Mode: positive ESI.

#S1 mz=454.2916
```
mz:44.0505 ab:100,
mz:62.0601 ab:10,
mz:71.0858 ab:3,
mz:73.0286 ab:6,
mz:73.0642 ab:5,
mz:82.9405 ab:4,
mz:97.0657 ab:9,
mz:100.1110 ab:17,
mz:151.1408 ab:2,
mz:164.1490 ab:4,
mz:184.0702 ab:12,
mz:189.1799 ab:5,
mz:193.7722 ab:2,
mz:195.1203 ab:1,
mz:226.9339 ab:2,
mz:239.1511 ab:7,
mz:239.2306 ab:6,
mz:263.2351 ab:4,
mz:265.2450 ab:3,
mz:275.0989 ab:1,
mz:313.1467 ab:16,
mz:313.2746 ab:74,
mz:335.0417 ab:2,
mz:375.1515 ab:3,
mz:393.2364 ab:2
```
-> The ion is C21H45NO7P+. Class: Glycerophospholipids. Elutes at 15.1 min.
Assigned peaks: 44.0505 = C2H6N+ | 62.0601 = C2H8NO+ | 73.0286 = C3H5O2+ | 73.0642 = C4H9O+ | 97.0657 = C6H9O+ | 100.1110 = C6H14N+ | 263.2351 = C18H31O+ | 313.2746 = C19H37O3+

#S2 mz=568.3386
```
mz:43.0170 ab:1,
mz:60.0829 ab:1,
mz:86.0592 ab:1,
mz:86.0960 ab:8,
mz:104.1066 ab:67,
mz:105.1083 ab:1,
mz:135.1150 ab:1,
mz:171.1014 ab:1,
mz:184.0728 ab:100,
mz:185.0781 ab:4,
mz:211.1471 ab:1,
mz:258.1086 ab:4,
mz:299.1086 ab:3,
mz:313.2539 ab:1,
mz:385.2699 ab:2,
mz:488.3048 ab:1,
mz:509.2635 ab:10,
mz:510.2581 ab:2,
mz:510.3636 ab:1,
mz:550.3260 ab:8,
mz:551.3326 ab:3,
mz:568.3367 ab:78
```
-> LPC 22:6, C30H50NO7P, [M+H]+ (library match). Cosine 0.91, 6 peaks. Elutes at 8.9 min.
Assigned peaks: 86.0960 = C5H12N+ | 104.1066 = C5H14NO+ | 184.0728 = C5H15NO4P+ | 258.1086 = C8H21NO6P+ | 550.3260 = C30H49NO6P+ | 568.3367 = precursor

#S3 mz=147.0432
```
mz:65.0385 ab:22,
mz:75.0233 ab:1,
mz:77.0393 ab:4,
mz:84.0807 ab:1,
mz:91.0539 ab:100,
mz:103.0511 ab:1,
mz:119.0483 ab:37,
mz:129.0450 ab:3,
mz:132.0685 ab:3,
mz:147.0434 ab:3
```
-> The ion is C9H7O2+. Elutes at 24.9 min.
Assigned peaks: 65.0385 = C5H5+ | 91.0539 = C7H7+ | 119.0483 = C8H7O+ | 147.0434 = precursor

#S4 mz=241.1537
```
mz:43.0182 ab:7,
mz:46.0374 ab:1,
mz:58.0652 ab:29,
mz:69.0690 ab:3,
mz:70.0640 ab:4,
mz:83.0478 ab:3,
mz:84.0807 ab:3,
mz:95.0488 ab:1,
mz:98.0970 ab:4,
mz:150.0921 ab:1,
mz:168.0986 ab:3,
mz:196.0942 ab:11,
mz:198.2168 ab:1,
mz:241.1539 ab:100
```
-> The ion is C12H21N2O3+. Class: Carboxylic acids and derivatives. Elutes at 20.9 min.
Assigned peaks: 43.0182 = C2H3O+ | 58.0652 = C3H8N+ | 69.0690 = C5H9+ | 70.0640 = C4H8N+ | 84.0807 = C5H10N+ | 95.0488 = C6H7O+ | 98.0970 = C6H12N+ | 150.0921 = C9H12NO+ | 241.1539 = precursor
Candidates, with the chance of each: N,N-dimethyl-prolyl-proline, C[N+]1(C)CCCC1C(=O)N1CCCC1C(=O)O as [M]+: 0.30 | CN(C)CCC=CC(=O)N1CCCC1C(=O)O as [M+H]+ (in silico): 0.03 | none of these: 0.67

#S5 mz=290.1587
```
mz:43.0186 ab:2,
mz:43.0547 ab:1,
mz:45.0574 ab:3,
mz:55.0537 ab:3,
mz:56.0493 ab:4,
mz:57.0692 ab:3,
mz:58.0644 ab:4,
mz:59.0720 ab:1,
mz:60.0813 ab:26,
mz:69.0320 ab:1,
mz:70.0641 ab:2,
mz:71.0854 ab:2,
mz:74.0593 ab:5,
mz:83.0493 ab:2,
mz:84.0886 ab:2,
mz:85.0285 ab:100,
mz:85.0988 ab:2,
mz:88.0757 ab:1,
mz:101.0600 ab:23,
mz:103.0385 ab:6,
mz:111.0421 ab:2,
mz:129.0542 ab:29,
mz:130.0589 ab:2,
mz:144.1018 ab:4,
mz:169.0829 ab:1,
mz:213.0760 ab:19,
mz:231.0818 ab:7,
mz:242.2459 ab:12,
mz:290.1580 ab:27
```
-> Ion C13H24NO6+, likely [M+H]+ of C13H23NO6; structure open. Elutes at 24.5 min.
Assigned peaks: 60.0813 = C3H10N+ | 74.0593 = C3H8NO+ | 85.0285 = C4H5O2+ | 101.0600 = C5H9O2+ | 103.0385 = C4H7O3+ | 129.0542 = C6H9O3+ | 213.0760 = C10H13O5+ | 290.1580 = precursor

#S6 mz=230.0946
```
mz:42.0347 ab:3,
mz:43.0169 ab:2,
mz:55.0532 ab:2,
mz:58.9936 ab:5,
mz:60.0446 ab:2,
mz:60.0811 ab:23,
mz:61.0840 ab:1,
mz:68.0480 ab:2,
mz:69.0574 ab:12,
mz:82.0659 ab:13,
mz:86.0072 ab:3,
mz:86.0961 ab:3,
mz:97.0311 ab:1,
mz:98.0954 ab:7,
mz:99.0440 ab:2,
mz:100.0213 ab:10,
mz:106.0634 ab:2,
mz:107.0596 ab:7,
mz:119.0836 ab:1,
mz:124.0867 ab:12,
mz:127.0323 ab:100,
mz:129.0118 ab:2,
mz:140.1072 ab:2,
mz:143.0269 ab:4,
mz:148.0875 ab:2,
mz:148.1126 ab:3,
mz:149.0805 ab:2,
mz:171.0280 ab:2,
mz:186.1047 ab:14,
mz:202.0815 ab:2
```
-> Formula C9H15N3O2S, ion [M+H]+. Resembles Ergothioneine (C[N+](C)(C)C(Cc1cnc([S-])[nH]1)C(=O)O) but not peak for peak; possibly an isomer. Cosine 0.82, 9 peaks. Elutes at 26.3 min.
Assigned peaks: 42.0347 = C2H4N+ | 60.0811 = C3H10N+ | 100.0213 = C4H6NS+ | 127.0323 = C5H7N2S+ | 143.0269 = C5H7N2OS+ | 186.1047 = C8H16N3S+

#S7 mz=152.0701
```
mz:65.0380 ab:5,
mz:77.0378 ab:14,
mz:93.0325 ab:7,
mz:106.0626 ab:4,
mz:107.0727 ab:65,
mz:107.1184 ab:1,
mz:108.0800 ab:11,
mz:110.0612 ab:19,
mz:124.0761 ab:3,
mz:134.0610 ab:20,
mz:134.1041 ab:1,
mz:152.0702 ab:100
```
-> The ion is C8H10NO2+. Class: Pyridines and derivatives. Elutes at 25.8 min.
Assigned peaks: 65.0380 = C5H5+ | 77.0378 = C6H5+ | 93.0325 = C6H5O+ | 108.0800 = C7H10N+ | 110.0612 = C6H8NO+ | 124.0761 = C7H10NO+ | 134.0610 = C8H8NO+ | 152.0702 = precursor

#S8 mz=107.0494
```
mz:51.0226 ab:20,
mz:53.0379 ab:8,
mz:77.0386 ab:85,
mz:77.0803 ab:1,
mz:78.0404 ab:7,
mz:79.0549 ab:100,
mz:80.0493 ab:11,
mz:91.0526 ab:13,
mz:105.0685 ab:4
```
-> The ion is C7H7O+. Elutes at 19.4 min.
Assigned peaks: 51.0226 = C4H3+ | 53.0379 = C4H5+ | 77.0386 = C6H5+ | 79.0549 = C6H7+

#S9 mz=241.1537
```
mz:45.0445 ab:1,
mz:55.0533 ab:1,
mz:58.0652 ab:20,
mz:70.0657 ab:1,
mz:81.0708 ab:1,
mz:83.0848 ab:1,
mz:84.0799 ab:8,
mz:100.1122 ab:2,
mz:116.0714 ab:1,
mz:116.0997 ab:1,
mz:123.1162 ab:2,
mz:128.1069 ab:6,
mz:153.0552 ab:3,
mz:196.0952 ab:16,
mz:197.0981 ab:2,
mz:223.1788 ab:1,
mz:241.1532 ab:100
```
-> The ion is C12H21N2O3+. Class: Carboxylic acids and derivatives. Elutes at 22.0 min.
Assigned peaks: 58.0652 = C3H8N+ | 70.0657 = C4H8N+ | 81.0708 = C6H9+ | 84.0799 = C5H10N+ | 100.1122 = C6H14N+ | 116.0714 = C5H10NO2+ | 123.1162 = C9H15+ | 128.1069 = C7H14NO+ | 153.0552 = C8H9O3+ | 196.0952 = C10H14NO3+ | 241.1532 = precursor
Candidates, with the chance of each: N,N-dimethyl-prolyl-proline, C[N+]1(C)CCCC1C(=O)N1CCCC1C(=O)O as [M]+: 0.30 | CN(C)CCC=CC(=O)N1CCCC1C(=O)O as [M+H]+ (in silico): 0.03 | none of these: 0.67

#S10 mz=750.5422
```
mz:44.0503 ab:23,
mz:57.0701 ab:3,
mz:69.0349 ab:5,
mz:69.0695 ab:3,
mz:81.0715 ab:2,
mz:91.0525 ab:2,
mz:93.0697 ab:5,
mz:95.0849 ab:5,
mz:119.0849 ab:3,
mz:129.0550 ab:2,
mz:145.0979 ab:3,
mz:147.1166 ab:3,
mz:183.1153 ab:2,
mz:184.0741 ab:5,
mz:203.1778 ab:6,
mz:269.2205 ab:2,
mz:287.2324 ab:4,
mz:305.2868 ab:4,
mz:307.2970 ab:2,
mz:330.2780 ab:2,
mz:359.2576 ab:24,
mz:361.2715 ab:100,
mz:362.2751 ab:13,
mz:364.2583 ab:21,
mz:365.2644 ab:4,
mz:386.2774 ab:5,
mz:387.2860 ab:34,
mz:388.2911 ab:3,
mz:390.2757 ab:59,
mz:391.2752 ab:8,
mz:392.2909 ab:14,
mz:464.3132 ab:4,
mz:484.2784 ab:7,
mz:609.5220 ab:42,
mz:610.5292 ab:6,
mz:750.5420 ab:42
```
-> The ion is C43H77NO7P+. Elutes at 6.5 min.
Assigned peaks: 44.0503 = C2H6N+ | 93.0697 = C7H9+ | 95.0849 = C7H11+ | 203.1778 = C15H23+ | 359.2576 = C23H35O3+ | 361.2715 = C23H37O3+ | 364.2583 = C18H39NO4P+ | 387.2860 = C25H39O3+ | 392.2909 = C20H43NO4P+ | 484.2784 = C25H43NO6P+ | 610.5292 = C37H73NO3P+ | 750.5420 = precursor

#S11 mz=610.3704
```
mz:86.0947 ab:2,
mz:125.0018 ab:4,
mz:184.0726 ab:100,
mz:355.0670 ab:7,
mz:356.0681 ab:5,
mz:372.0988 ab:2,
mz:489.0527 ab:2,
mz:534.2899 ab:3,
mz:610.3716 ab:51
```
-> Ion C29H57NO10P+, likely [M+H]+ of C29H56NO10P; structure open. Elutes at 13.1 min.
Assigned peaks: 184.0726 = C5H15NO4P+ | 610.3716 = precursor

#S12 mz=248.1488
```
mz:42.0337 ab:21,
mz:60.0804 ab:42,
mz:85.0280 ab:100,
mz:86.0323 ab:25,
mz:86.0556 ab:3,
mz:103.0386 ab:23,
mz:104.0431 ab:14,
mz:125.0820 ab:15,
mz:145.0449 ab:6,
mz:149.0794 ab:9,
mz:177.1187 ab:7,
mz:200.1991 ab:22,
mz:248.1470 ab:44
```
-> acylcarnitine; CAR 4:0;O; C11H21NO5; [M+H]+. Elutes at 21.3 min.
Assigned peaks: 42.0337 = C2H4N+ | 60.0804 = C3H10N+ | 85.0280 = C4H5O2+ | 103.0386 = C4H7O3+ | 248.1470 = precursor

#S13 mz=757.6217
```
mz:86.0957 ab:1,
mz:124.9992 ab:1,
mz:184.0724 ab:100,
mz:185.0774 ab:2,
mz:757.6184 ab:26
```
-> Ion C43H86N2O6P+, likely [M+H]+ of C43H85N2O6P; structure open. Elutes at 9.9 min.
Assigned peaks: 184.0724 = C5H15NO4P+ | 757.6184 = precursor

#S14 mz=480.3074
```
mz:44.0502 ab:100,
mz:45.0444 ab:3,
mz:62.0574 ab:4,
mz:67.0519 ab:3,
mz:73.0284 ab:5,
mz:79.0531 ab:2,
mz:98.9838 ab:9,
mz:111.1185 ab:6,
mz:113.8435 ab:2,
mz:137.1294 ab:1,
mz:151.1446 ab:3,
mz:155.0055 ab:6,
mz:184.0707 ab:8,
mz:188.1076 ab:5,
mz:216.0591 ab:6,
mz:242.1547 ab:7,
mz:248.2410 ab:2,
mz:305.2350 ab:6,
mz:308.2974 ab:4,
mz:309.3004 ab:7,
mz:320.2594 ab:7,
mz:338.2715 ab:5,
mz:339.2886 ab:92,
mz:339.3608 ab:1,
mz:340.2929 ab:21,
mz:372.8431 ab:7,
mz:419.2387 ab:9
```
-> The ion is C23H47NO7P+. Elutes at 14.8 min.
Assigned peaks: 44.0502 = C2H6N+ | 73.0284 = C3H5O2+ | 98.9838 = H4O4P+ | 188.1076 = C12H14NO+ | 242.1547 = C16H20NO+ | 320.2594 = C20H34NO2+ | 338.2715 = C20H36NO3+ | 339.2886 = C21H39O3+

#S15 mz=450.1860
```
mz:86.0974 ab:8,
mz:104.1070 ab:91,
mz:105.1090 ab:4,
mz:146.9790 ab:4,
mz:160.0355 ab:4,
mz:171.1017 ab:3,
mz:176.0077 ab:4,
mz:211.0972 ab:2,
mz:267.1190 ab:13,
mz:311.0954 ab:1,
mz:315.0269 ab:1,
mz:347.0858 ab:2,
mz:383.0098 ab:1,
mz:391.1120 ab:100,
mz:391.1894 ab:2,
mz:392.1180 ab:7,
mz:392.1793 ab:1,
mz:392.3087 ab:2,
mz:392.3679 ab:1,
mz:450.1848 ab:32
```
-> Lipid LPC 9:1;O2 (C17H34NO9P, [M+Na]+); chains and positions are not fixed. Elutes at 24.1 min.
Assigned peaks: 86.0974 = C5H12N+ | 104.1070 = C5H14NO+ | 176.0077 = C3H8NNaO4P+ | 267.1190 = C12H20NaO5+ | 391.1120 = C14H25NaO9P+ | 450.1848 = precursor

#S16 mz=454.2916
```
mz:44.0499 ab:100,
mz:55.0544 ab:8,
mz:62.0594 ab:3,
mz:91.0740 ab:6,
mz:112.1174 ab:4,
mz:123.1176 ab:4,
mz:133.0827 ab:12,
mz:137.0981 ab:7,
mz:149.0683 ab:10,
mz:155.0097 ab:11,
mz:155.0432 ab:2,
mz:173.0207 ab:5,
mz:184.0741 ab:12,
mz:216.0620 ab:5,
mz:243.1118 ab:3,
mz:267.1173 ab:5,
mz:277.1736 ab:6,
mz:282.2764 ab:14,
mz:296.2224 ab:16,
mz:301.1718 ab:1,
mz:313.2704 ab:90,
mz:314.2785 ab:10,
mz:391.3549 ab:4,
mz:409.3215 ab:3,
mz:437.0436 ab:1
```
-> The ion is best explained as C21H45NO7P+. Elutes at 15.7 min.
Assigned peaks: 44.0499 = C2H6N+ | 55.0544 = C4H7+ | 91.0740 = C4H11O2+ | 123.1176 = C9H15+ | 155.0097 = C3H8O5P+ | 173.0207 = C3H10O6P+ | 216.0620 = C5H15NO6P+

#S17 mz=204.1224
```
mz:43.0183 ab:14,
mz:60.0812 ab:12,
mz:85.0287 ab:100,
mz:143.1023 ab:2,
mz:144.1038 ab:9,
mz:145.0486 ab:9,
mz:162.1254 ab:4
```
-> The ion is C9H18NO4+. Class: Carboxylic acids and derivatives. Elutes at 14.0 min.
Assigned peaks: 43.0183 = C2H3O+ | 60.0812 = C3H10N+ | 85.0287 = C4H5O2+ | 145.0486 = C6H9O4+

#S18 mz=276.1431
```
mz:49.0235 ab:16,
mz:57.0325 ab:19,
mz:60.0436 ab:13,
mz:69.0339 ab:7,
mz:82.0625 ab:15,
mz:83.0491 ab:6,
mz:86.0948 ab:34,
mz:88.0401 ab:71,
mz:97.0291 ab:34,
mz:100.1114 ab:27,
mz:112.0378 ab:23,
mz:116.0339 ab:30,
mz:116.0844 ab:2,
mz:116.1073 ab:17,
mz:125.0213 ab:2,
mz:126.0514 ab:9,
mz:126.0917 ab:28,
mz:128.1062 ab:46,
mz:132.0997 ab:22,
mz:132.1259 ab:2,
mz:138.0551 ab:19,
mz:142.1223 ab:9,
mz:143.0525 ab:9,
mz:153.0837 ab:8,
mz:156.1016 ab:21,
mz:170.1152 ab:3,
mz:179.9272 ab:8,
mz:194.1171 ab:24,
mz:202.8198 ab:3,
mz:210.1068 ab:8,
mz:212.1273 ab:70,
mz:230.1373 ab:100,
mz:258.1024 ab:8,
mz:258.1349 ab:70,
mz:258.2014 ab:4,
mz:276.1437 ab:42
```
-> The ion is C12H22NO6+. Elutes at 25.5 min.
Assigned peaks: 57.0325 = C3H5O+ | 60.0436 = C2H6NO+ | 69.0339 = C4H5O+ | 83.0491 = C5H7O+ | 88.0401 = C3H6NO2+ | 97.0291 = C5H5O2+ | 100.1114 = C6H14N+ | 116.0339 = C4H6NO3+ | 116.1073 = C6H14NO+ | 126.0917 = C7H12NO+ | 128.1062 = C7H14NO+ | 138.0551 = C7H8NO2+ | 142.1223 = C8H16NO+ | 156.1016 = C8H14NO2+ | 194.1171 = C11H16NO2+ | 212.1273 = C11H18NO3+ | 230.1373 = C11H20NO4+ | 258.1349 = C12H20NO5+ | 276.1437 = precursor

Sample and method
Organism or sample type: Homo sapiens
Acquired on: 6545 Q-TOF LC/MS
Study: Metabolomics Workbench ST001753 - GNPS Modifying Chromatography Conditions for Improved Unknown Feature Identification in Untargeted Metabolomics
Keywords: GNPS
